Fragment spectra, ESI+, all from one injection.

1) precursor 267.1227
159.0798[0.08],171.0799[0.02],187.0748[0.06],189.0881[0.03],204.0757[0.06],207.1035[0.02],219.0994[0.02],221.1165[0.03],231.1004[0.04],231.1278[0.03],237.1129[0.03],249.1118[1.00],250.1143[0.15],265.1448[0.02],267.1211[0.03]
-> C14H19O5+; most likely C14H18O5 as [M+H]+. No structure assigned. Retention time: 2.7 min.
Annotated peaks: m/z 267.1211 precursor | m/z 249.1118 C14H17O4+ loss of H2O | m/z 187.0748 C12H11O2+ loss of C2H8O3 | m/z 159.0798 C11H11O+

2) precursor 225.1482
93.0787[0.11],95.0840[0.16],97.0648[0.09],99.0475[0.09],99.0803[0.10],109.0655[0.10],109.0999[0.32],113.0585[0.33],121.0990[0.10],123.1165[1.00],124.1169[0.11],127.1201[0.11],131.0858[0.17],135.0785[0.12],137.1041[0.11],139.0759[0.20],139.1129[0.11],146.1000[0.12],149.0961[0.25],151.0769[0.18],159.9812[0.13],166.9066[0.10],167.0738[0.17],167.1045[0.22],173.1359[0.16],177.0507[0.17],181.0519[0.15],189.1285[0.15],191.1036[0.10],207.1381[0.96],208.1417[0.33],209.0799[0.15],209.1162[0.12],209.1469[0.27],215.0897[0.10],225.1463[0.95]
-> Composition C13H21O3+; not identified further. Retention time: 2.4 min.
Annotated peaks: m/z 225.1463 precursor | m/z 209.1162 C12H17O3+ loss of CH4 | m/z 207.1381 C13H19O2+ loss of H2O | m/z 149.0961 C10H13O+ loss of C3H8O2 | m/z 139.0759 C8H11O2+ loss of C5H10O | m/z 131.0858 C10H11+ loss of C3H10O3 | m/z 123.1165 C9H15+ | m/z 113.0585 C6H9O2+ | m/z 109.0999 C8H13+ | m/z 109.0655 C7H9O+ | m/z 99.0803 C6H11O+ | m/z 97.0648 C6H9O+ | m/z 95.0840 C7H11+

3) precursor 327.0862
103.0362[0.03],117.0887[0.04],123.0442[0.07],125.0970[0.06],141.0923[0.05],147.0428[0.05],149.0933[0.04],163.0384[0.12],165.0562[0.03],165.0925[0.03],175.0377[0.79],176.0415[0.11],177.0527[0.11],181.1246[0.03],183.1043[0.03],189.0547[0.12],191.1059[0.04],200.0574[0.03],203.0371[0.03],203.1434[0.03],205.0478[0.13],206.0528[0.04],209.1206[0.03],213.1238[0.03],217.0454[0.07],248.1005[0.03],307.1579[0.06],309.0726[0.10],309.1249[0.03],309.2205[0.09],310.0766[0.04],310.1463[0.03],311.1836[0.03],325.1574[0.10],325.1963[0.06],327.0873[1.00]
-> Composition C18H15O6+; not identified further. Retention time: 2.7 min.
Annotated peaks: m/z 327.0873 precursor | m/z 309.0726 C18H13O5+ loss of H2O | m/z 205.0478 C11H9O4+ | m/z 189.0547 C11H9O3+ | m/z 177.0527 C10H9O3+ | m/z 175.0377 C10H7O3+ | m/z 163.0384 C9H7O3+ | m/z 147.0428 C9H7O2+ | m/z 123.0442 C7H7O2+

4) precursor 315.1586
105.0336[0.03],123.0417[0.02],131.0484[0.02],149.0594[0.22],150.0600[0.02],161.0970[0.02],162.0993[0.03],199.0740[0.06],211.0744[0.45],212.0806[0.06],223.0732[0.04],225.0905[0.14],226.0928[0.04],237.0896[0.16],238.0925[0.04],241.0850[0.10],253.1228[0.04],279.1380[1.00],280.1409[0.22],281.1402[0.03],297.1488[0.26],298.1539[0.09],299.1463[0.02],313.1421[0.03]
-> Composition C19H23O4+; not identified further. Retention time: 2.8 min.
Annotated peaks: m/z 297.1488 C19H21O3+ loss of H2O | m/z 279.1380 C19H19O2+ loss of 2 H2O | m/z 241.0850 C15H13O3+ loss of C4H10O | m/z 237.0896 C16H13O2+ loss of C3H10O2 | m/z 225.0905 C15H13O2+ loss of C4H10O2 | m/z 211.0744 C14H11O2+ | m/z 199.0740 C13H11O2+ | m/z 149.0594 C9H9O2+

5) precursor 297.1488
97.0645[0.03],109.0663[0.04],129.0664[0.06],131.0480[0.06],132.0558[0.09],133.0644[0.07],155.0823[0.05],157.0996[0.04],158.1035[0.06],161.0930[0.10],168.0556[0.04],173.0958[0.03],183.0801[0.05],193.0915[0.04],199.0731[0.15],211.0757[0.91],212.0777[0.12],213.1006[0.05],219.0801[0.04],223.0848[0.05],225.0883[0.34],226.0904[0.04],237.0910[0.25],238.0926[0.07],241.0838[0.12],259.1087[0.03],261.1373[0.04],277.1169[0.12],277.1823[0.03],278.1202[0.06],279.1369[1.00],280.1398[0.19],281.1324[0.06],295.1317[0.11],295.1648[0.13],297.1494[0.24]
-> C19H21O3+; most likely C19H20O3 as [M+H]+. No structure assigned. Retention time: 2.8 min.
Chance of each structure for C19H20O3 [M+H]+: Acerogenin L, O=C1CCCCc2ccc(cc2)Oc2cc(ccc2O)CC1 11% | Oc1ccc2cc1Oc1ccc(cc1)CCC(O)CCC=C2 (in silico) 5% | not listed 84%
Annotated peaks: m/z 297.1494 precursor | m/z 279.1369 C19H19O2+ loss of H2O | m/z 241.0838 C15H13O3+ loss of C4H8 | m/z 237.0910 C16H13O2+ loss of C3H8O | m/z 211.0757 C14H11O2+ loss of C5H10O | m/z 183.0801 C13H11O+ | m/z 133.0644 C9H9O+ | m/z 131.0480 C9H7O+

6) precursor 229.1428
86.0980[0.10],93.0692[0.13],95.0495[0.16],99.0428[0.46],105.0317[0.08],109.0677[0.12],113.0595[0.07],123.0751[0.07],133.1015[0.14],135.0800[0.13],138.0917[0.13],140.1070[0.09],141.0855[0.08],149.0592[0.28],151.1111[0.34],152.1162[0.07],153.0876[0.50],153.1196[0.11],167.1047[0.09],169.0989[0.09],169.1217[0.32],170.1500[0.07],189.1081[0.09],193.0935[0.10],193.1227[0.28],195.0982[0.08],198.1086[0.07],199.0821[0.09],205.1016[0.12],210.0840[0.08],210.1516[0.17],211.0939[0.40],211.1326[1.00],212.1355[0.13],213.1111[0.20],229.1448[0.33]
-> C12H21O4+; most likely C12H20O4 as [M+H]+. No structure assigned. Retention time: 2.4 min.
Annotated peaks: m/z 229.1448 precursor | m/z 213.1111 C11H17O4+ loss of CH4 | m/z 211.1326 C12H19O3+ loss of H2O | m/z 193.1227 C12H17O2+ loss of 2 H2O | m/z 169.1217 C10H17O2+ loss of C2H4O2 | m/z 151.1111 C10H15O+ loss of C2H6O3 | m/z 149.0592 C9H9O2+ loss of C3H12O2 | m/z 135.0800 C9H11O+ loss of C3H10O3 | m/z 133.1015 C10H13+ loss of C2H8O4 | m/z 113.0595 C6H9O2+ | m/z 99.0428 C5H7O2+ | m/z 95.0495 C6H7O+ | m/z 93.0692 C7H9+

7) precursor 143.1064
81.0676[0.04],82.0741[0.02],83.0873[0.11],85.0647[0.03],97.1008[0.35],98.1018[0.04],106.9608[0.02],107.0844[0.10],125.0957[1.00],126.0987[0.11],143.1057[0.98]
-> C8H15O2+; most likely C8H14O2 as [M+H]+. No structure assigned. Likely class: Lactones. Retention time: 2.8 min.
Chance of each structure for C8H14O2 [M+H]+: CCCC1CCCC(=O)O1 21% | gamma-Octanolactone, CCCCC1CCC(=O)O1 12% | not listed 67%
Annotated peaks: m/z 143.1057 precursor | m/z 125.0957 C8H13O+ loss of H2O | m/z 107.0844 C8H11+ loss of 2 H2O | m/z 97.1008 C7H13+ loss of CH2O2

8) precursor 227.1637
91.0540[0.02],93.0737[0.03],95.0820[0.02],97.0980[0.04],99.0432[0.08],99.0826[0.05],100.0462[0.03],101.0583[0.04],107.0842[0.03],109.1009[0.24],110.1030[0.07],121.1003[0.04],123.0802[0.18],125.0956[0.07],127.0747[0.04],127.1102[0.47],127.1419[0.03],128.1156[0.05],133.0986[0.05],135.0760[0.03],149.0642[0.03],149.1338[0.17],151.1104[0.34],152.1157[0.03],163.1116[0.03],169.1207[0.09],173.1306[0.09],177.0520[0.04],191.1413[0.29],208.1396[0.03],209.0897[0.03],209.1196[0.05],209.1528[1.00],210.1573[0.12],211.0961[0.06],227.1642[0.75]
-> Composition C13H23O3+; not identified further. Retention time: 3.0 min.
Annotated peaks: m/z 227.1642 precursor | m/z 209.1528 C13H21O2+ loss of H2O | m/z 191.1413 C13H19O+ loss of 2 H2O | m/z 173.1306 C13H17+ loss of 3 H2O | m/z 169.1207 C10H17O2+ loss of C3H6O | m/z 151.1104 C10H15O+ loss of C3H8O2 | m/z 127.1102 C8H15O+ | m/z 127.0747 C7H11O2+ | m/z 125.0956 C8H13O+ | m/z 123.0802 C8H11O+ | m/z 109.1009 C8H13+ | m/z 99.0432 C5H7O2+

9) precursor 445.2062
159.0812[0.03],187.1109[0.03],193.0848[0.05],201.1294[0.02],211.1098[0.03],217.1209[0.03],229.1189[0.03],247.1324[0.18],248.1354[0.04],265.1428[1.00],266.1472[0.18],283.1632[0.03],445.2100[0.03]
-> C21H32O10, [M+H]+: C(=CC(C)=CC(=O)O)C1(O)C2(C)COC1(C)CC(OC1OC(CO)C(O)C(O)C1O)C2 or an isomer (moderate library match). Class: Prenol lipids. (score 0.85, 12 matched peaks). Retention time: 2.5 min.
Annotated peaks: m/z 445.2100 precursor | m/z 265.1428 C15H21O4+ | m/z 247.1324 C15H19O3+ | m/z 217.1209 C14H17O2+ | m/z 211.1098 C15H15O+ | m/z 193.0848 C11H13O3+ | m/z 187.1109 C13H15O+

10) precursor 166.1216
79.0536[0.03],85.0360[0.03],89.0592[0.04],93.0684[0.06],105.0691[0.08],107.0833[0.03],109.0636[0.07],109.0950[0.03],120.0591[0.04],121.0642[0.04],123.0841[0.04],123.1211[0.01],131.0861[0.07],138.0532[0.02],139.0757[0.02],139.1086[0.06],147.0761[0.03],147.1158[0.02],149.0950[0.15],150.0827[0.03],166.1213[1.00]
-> Composition C10H16NO+; not identified further. Retention time: 2.7 min.
Annotated peaks: m/z 166.1213 precursor | m/z 149.0950 C10H13O+ loss of NH3 | m/z 131.0861 C10H11+ loss of H2O + NH3 | m/z 121.0642 C8H9O+ loss of C2H7N | m/z 109.0636 C7H9O+ loss of C3H7N | m/z 105.0691 C8H9+ loss of C2H7NO | m/z 93.0684 C7H9+ loss of C3H7NO | m/z 79.0536 C6H7+ loss of C4H9NO

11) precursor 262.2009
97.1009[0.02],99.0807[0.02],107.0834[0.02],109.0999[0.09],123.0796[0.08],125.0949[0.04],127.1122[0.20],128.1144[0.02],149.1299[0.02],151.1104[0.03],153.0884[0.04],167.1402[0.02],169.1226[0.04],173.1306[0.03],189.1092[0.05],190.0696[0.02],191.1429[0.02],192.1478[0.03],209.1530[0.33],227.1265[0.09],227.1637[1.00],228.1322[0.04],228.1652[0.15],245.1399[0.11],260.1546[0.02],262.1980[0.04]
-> C13H28NO4+; most likely C13H24O4 as [M+NH4]+. No structure assigned. Retention time: 3.0 min.
Annotated peaks: m/z 262.1980 precursor | m/z 227.1637 C13H23O3+ loss of H2O + NH3 | m/z 209.1530 C13H21O2+ loss of 2 H2O + NH3 | m/z 127.1122 C8H15O+ | m/z 125.0949 C8H13O+ | m/z 123.0796 C8H11O+ | m/z 109.0999 C8H13+

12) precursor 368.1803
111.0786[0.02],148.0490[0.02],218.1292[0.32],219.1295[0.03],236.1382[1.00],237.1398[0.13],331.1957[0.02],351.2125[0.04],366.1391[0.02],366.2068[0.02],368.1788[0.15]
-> C17H26N3O6+; most likely C17H25N3O6 as [M+H]+. No structure assigned. Likely class: Pyrimidine nucleosides. Retention time: 3.0 min.
Chance of each structure for C17H25N3O6 [M+H]+: CCCCCC(O)c1cnc2ccn(C3OC(CO)C(O)C3O)c(=O)n12 (in silico) 15% | not listed 85%
Annotated peaks: m/z 368.1788 precursor | m/z 236.1382 C12H18N3O2+

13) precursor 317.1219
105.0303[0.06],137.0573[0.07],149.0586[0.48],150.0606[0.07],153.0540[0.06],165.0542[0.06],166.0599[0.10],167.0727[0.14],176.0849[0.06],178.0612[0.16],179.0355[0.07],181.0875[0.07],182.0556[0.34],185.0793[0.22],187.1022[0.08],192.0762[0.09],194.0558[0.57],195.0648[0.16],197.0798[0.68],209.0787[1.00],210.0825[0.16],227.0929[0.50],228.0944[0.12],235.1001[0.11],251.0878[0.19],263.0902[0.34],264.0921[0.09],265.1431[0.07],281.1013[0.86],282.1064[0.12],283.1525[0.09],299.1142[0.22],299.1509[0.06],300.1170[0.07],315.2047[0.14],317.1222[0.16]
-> Composition C14H21O8+; not identified further. May be an in-source fragment. Retention time: 2.3 min.
Annotated peaks: m/z 317.1222 precursor | m/z 281.1013 C14H17O6+ loss of 2 H2O | m/z 263.0902 C14H15O5+ loss of 3 H2O | m/z 209.0787 C11H13O4+ | m/z 197.0798 C10H13O4+ | m/z 195.0648 C10H11O4+ | m/z 194.0558 C10H10O4+• | m/z 185.0793 C9H13O4+ | m/z 182.0556 C9H10O4+• | m/z 178.0612 C10H10O3+• | m/z 165.0542 C9H9O3+ | m/z 153.0540 C8H9O3+ | m/z 149.0586 C9H9O2+

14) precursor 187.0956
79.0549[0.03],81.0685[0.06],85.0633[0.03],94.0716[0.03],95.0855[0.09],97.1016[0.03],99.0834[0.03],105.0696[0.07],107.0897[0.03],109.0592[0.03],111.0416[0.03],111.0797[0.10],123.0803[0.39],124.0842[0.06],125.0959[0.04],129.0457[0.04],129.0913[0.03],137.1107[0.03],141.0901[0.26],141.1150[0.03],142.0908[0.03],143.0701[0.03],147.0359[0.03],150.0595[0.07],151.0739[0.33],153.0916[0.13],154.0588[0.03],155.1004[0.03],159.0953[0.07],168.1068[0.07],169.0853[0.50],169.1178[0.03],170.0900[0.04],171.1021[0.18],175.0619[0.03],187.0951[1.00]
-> C9H15O4+; most likely C9H14O4 as [M+H]+. No structure assigned. Retention time: 2.4 min.
Annotated peaks: m/z 187.0951 precursor | m/z 169.0853 C9H13O3+ loss of H2O | m/z 151.0739 C9H11O2+ loss of 2 H2O | m/z 143.0701 C7H11O3+ loss of C2H4O | m/z 141.0901 C8H13O2+ loss of CH2O2 | m/z 129.0913 C7H13O2+ loss of C2H2O2 | m/z 125.0959 C8H13O+ loss of CH2O3 | m/z 123.0803 C8H11O+ loss of CH2O2 + H2O | m/z 111.0797 C7H11O+ loss of C2H4O3 | m/z 105.0696 C8H9+ loss of CH6O4 | m/z 97.1016 C7H13+ loss of C2H2O4 | m/z 95.0855 C7H11+ loss of C2H4O4 | m/z 85.0633 C5H9O+ | m/z 81.0685 C6H9+ | m/z 79.0549 C6H7+

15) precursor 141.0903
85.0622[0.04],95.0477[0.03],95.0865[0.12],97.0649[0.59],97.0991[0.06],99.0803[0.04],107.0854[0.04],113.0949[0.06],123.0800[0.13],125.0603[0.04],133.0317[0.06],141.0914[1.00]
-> Composition C8H13O2+; not identified further. Retention time: 1.7 min.
Annotated peaks: m/z 141.0914 precursor | m/z 125.0603 C7H9O2+ loss of CH4 | m/z 123.0800 C8H11O+ loss of H2O | m/z 113.0949 C7H13O+ loss of CO | m/z 99.0803 C6H11O+ loss of C2H2O | m/z 97.0649 C6H9O+ loss of C2H4O | m/z 95.0865 C7H11+ loss of CH2O2 | m/z 95.0477 C6H7O+ loss of C2H6O

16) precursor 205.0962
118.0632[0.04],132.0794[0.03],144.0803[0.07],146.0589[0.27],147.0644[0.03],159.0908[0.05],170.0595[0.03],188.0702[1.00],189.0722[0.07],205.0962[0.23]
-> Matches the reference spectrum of Tryptophan. Formula C11H12N2O2, ion [M+H]+, structure NC(Cc1c[nH]c2ccccc12)C(=O)O. Could also be O=C(O)CNCc1c[nH]c2ccccc12. (Organoheterocyclic compounds / Indoles and derivatives). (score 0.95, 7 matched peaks). Retention time: 1.3 min.
Annotated peaks: m/z 205.0962 precursor | m/z 188.0702 C11H10NO2+ loss of NH3 | m/z 170.0595 C11H8NO+ loss of H2O + NH3 | m/z 159.0908 C10H11N2+ loss of CH2O2 | m/z 146.0589 C9H8NO+ loss of C2H5NO | m/z 144.0803 C10H10N+ loss of CH3NO2 | m/z 132.0794 C9H10N+ loss of C2H3NO2

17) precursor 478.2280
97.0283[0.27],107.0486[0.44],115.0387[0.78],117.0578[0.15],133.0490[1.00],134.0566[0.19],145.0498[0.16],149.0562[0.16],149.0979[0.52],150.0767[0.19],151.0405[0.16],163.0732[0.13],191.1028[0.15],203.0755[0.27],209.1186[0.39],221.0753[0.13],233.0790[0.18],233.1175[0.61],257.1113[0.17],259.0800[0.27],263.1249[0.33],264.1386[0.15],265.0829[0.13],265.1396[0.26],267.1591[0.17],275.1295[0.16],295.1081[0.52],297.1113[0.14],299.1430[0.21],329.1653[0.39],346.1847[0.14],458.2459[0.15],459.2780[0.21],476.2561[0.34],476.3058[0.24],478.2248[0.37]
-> Composition C21H36NO11+; not identified further. Likely class: Fatty Acyls. Retention time: 2.6 min.
Annotated peaks: m/z 478.2248 precursor | m/z 346.1847 C16H28NO7+ | m/z 267.1591 C15H23O4+ | m/z 259.0800 C11H15O7+ | m/z 233.1175 C14H17O3+ | m/z 233.0790 C13H13O4+ | m/z 209.1186 C15H15N+• | m/z 150.0767 C5H12NO4+ | m/z 145.0498 C6H9O4+ | m/z 133.0490 C5H9O4+ | m/z 115.0387 C5H7O3+ | m/z 107.0486 C7H7O+ | m/z 97.0283 C5H5O2+

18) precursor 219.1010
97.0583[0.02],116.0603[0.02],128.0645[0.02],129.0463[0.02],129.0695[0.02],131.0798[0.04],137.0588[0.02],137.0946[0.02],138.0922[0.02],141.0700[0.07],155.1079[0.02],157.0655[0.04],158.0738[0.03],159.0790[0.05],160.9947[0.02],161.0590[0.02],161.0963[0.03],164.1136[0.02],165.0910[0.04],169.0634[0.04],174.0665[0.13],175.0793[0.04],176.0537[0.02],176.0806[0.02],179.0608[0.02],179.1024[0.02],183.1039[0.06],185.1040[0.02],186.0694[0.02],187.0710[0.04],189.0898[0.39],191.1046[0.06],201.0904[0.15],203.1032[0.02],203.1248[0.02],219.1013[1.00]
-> Composition C13H15O3+; not identified further. Retention time: 2.8 min.
Annotated peaks: m/z 219.1013 precursor | m/z 201.0904 C13H13O2+ loss of H2O | m/z 191.1046 C12H15O2+ loss of CO | m/z 189.0898 C12H13O2+ loss of CH2O | m/z 174.0665 C11H10O2+• | m/z 169.0634 C12H9O+ loss of CH6O2 | m/z 165.0910 C10H13O2+ loss of C3H2O | m/z 161.0963 C11H13O+ loss of C2H2O2 | m/z 161.0590 C10H9O2+ loss of C3H6O | m/z 159.0790 C11H11O+ loss of C2H4O2 | m/z 157.0655 C11H9O+ loss of C2H6O2 | m/z 141.0700 C11H9+ loss of C2H6O3 | m/z 137.0946 C9H13O+ loss of C4H2O2 | m/z 137.0588 C8H9O2+ loss of C5H6O | m/z 129.0695 C10H9+ loss of C3H6O3

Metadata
Study organism: Homo sapiens
MS platform: maXis
Preparation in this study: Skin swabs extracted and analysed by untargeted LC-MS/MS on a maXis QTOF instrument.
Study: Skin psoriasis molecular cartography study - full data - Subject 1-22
Keywords: Skin, Psoriasis
Repository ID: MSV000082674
